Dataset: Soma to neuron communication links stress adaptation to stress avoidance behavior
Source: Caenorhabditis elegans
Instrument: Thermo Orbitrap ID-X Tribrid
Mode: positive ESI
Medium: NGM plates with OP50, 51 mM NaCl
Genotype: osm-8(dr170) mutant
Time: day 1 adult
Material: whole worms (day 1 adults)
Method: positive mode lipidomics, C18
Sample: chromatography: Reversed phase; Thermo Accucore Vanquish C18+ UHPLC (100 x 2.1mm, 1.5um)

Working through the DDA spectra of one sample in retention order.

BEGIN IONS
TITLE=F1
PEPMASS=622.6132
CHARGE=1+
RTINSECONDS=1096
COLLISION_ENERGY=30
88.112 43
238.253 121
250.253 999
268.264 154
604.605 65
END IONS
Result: Ion formula C40H80NO3+; adduct and structure open. Likely class: Sphingolipids. Confidence 1.00.

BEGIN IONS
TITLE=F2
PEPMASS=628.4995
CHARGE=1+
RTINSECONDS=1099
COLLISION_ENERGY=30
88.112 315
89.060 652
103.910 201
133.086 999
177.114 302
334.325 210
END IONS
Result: Assigned ions: 133.086 C6H13O3+, 89.060 C4H9O2+. Ion formula C32H70NO10+; adduct and structure open. Likely class: Organooxygen compounds. Confidence 0.96.

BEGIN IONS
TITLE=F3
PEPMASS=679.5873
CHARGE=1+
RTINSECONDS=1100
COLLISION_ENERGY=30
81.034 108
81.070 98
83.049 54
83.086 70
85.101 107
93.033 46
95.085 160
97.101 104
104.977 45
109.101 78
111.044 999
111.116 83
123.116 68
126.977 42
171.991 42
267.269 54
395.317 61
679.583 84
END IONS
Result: Peaks explained: 111.044 C6H7O2+, 95.085 C7H11+, 81.034 C5H5O+. Ion formula probably C42H79O6+. Confidence 0.88.

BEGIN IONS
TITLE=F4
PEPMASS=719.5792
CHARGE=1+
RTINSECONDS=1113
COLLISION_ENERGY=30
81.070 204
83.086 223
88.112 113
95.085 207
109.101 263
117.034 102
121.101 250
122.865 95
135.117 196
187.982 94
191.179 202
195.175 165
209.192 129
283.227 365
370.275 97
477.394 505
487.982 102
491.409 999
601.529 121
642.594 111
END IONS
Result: Likely formula C42H80O7 ([M+Na]+, ion C42H80NaO7+). Another ion of the same compound would help confirm this. Confidence 0.91.

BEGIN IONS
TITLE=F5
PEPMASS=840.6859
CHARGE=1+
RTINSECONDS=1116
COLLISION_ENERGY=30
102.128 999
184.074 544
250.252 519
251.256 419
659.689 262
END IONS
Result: Peaks explained: 184.074 C5H15NO4P+, 102.128 C6H16N+. Precursor ion composition C49H95NO7P+; no structure assigned.

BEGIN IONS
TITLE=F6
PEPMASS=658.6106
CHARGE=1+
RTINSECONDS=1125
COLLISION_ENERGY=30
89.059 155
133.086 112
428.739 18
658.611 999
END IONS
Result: [M+Na]+ of Cer 41:1;O2, C41H81NO3. Another ion of the same compound would help confirm this. Confidence 0.91.

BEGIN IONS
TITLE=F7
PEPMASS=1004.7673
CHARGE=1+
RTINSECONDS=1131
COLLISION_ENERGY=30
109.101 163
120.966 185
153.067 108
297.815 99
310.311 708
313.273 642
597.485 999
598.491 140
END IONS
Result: Main product ions: 597.485 C32H70O7P+, 313.273 C19H37O3+, 153.067 C5H14O3P+, 109.101 C8H13+. Ion formula C59H107NO9P+; adduct and structure open. Confidence 0.98.

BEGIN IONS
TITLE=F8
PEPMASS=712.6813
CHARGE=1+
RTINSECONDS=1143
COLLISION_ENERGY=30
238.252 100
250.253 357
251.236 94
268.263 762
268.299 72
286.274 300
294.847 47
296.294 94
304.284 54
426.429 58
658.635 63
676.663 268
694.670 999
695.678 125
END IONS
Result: Peaks explained: 694.670 C44H88NO4+, 296.294 C19H38NO+, 286.274 C17H36NO2+, 268.263 C17H34NO+, 250.253 C17H32N+, 238.252 C16H32N+. Likely formula C44H89NO5 ([M+H]+, ion C44H90NO5+). Likely class: Sphingolipids. Confidence 0.99.
